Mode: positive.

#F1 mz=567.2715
130.066;713 [C9H8N+] 131.069;49 132.081;22 170.061;36 284.140;1000 [C16H18N3O2+] 285.143;164
Composition C32H35N6O4+; not identified further. Class: Carboxylic acids and derivatives. Confidence 1.00. tR 301 s.

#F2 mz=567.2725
130.066;628 [C9H8N+] 131.069;46 132.081;24 170.060;38 284.140;1000 [C16H18N3O2+] 285.143;170
Composition C32H35N6O4+; not identified further. Class: Carboxylic acids and derivatives. Confidence 1.00. tR 302 s.

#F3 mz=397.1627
119.035;28 130.066;304 [C9H8N+] 131.071;38 136.062;1000 137.065;24 148.062;66 268.104;340 [C10H14N5O4+] 269.105;52 397.158;46
Likely formula C19H20N6O4 ([M+H]+, ion C19H21N6O4+). Class: Purine nucleosides. Confidence 1.00. tR 303 s.
Structure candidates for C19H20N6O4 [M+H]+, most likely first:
0.22 OCC1OC(n2cnc3c(NCc4c[nH]c5ccccc45)ncnc32)C(O)C1O (in silico)
0.78 not listed

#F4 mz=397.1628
130.066;239 [C9H8N+] 136.062;1000 [C5H6N5+] 148.062;99 268.105;441 [C10H14N5O4+] 269.107;54 397.162;33 [C19H21N6O4+ (precursor)]
Likely formula C19H20N6O4 ([M+H]+, ion C19H21N6O4+). Class: Purine nucleosides. Confidence 1.00. tR 304 s.
Structure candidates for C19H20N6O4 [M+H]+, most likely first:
0.22 OCC1OC(n2cnc3c(NCc4c[nH]c5ccccc45)ncnc32)C(O)C1O (in silico)
0.78 not listed

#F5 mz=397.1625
119.038;36 130.065;249 [C9H8N+] 136.062;1000 137.065;21 148.062;135 [C6H6N5+] 265.119;21 268.104;426 [C10H14N5O4+] 269.106;20 397.163;46 [C19H21N6O4+ (precursor)]
Likely formula C19H20N6O4 ([M+H]+, ion C19H21N6O4+). Class: Purine nucleosides. Confidence 1.00. tR 304 s.
Structure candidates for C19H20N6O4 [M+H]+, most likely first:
0.22 OCC1OC(n2cnc3c(NCc4c[nH]c5ccccc45)ncnc32)C(O)C1O (in silico)
0.78 not listed

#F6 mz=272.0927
79.021;53 105.046;40 108.045;91 [C6H6NO+] 128.063;42 151.959;38 154.064;117 155.071;46 158.061;36 183.069;51 184.074;41 195.952;33 197.084;62 198.093;61 [C13H12NO+] 211.061;60 213.960;54 226.086;313 254.081;1000 [C15H12NO3+] 255.089;45
Likely formula C15H13NO4 ([M+H]+, ion C15H14NO4+). Confidence 0.93. tR 308 s.

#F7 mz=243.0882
91.055;39 [C7H7+] 103.055;148 [C8H7+] 104.051;17 [C7H6N+] 105.044;21 105.070;8 116.050;42 [C8H6N+] 117.056;9 118.065;44 [C8H8N+] 128.050;13 129.046;10 130.066;43 [C9H8N+] 143.064;13 145.076;22 [C9H9N2+] 156.057;10 157.065;18 170.073;37 172.087;191 [C10H10N3+] 198.066;39 [C11H8N3O+] 200.083;23 [C11H10N3O+] 216.077;131 [C11H10N3O2+] 217.080;14 243.088;1000 [C12H11N4O2+ (precursor)]
[M+H]+, C12H10N4O2, Cc1cc2nc3[nH]c(=O)[nH]c(=O)c3nc2cc1C, lumichrome [level 2]. (Pteridines and derivatives). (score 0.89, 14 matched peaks). tR 318 s.

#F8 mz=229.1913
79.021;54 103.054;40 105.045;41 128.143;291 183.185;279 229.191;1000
Unassigned. tR 318 s.

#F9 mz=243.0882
77.039;9 91.055;34 [C7H7+] 95.050;12 [C6H7O+] 103.055;184 [C8H7+] 104.051;26 105.045;20 116.050;56 [C8H6N+] 118.066;68 [C8H8N+] 128.050;13 130.066;67 [C9H8N+] 143.062;8 145.077;44 [C9H9N2+] 157.065;14 170.072;53 [C10H8N3+] 172.087;202 [C10H10N3+] 173.092;13 198.067;74 [C11H8N3O+] 200.082;33 [C11H10N3O+] 216.077;184 [C11H10N3O2+] 217.081;20 218.092;10 243.088;1000 [C12H11N4O2+ (precursor)]
C12H10N4O2, seen as [M+H]+. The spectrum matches lumichrome, Cc1cc2nc3[nH]c(=O)[nH]c(=O)c3nc2cc1C (MSI level 2). Class: Pteridines and derivatives. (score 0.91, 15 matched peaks). tR 318 s.

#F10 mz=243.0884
91.055;44 [C7H7+] 95.050;10 [C6H7O+] 103.055;223 [C8H7+] 104.051;31 105.045;17 116.050;79 [C8H6N+] 117.057;7 118.065;61 [C8H8N+] 128.048;10 130.041;7 130.066;67 [C9H8N+] 143.061;16 [C9H7N2+] 145.077;65 [C9H9N2+] 157.064;23 170.071;68 [C10H8N3+] 172.087;237 [C10H10N3+] 173.092;11 198.066;86 200.082;38 [C11H10N3O+] 216.077;205 [C11H10N3O2+] 217.080;14 243.088;1000 [C12H11N4O2+ (precursor)]
Putatively lumichrome (C12H10N4O2, [M+H]+): c1(C)cc2nc3c(=O)[nH]c(=O)[nH]c3nc2cc1C. (Organoheterocyclic compounds > Pteridines and derivatives). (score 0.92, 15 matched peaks). tR 320 s.

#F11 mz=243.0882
91.054;35 [C7H7+] 95.050;15 [C6H7O+] 103.055;150 [C8H7+] 104.050;34 [C7H6N+] 105.045;19 116.050;40 [C8H6N+] 118.066;44 [C8H8N+] 128.050;8 129.046;8 130.066;46 [C9H8N+] 143.061;11 [C9H7N2+] 145.076;50 [C9H9N2+] 157.064;14 170.071;44 [C10H8N3+] 172.087;170 [C10H10N3+] 173.089;14 198.067;37 [C11H8N3O+] 200.082;27 [C11H10N3O+] 216.077;194 [C11H10N3O2+] 217.080;19 218.091;13 243.088;1000 [C12H11N4O2+ (precursor)]
[M+H]+, C12H10N4O2, Cc1cc2nc3[nH]c(=O)[nH]c(=O)c3nc2cc1C, lumichrome [level 2]. Belongs to Organoheterocyclic compounds > Pteridines and derivatives. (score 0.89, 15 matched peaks). tR 321 s.

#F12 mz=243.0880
91.056;65 [C7H7+] 103.055;287 [C8H7+] 105.045;55 [C6H5N2+] 105.071;24 [C8H9+] 116.050;49 [C8H6N+] 118.066;75 [C8H8N+] 122.101;26 130.068;29 134.060;28 [C8H8NO+] 145.078;39 156.060;26 170.071;56 [C10H8N3+] 172.087;177 198.067;54 [C11H8N3O+] 200.082;35 216.077;209 243.088;1000 [C12H11N4O2+ (precursor)]
[M+H]+ of C12H10N4O2: lumichrome, Cc1cc2nc3[nH]c(=O)[nH]c(=O)c3nc2cc1C. Class: Pteridines and derivatives. Confidence 0.97. tR 322 s.
Structure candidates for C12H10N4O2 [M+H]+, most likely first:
0.97 lumichrome, Cc1cc2nc3[nH]c(=O)[nH]c(=O)c3nc2cc1C
0.03 not listed

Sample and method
Acquired on: ESI-qQTOF Impact II
Study design: Streptomyces sp. BRA-346 produces epoxyketone peptide proteasome inhibitors at low yield. The epn/tmc gene cluster was cloned into the host Streptomyces coelicolor M1146, and extracts of the wild type, the recombinant and the host were compared by LC-MS/MS molecular networking.
Run type: medium control
Extract: ethyl acetate crude extract
Medium: A1 medium
Method: positive mode LC-MS/MS
Project: Streptomyces sp. BRA-346 HeterologousExpression
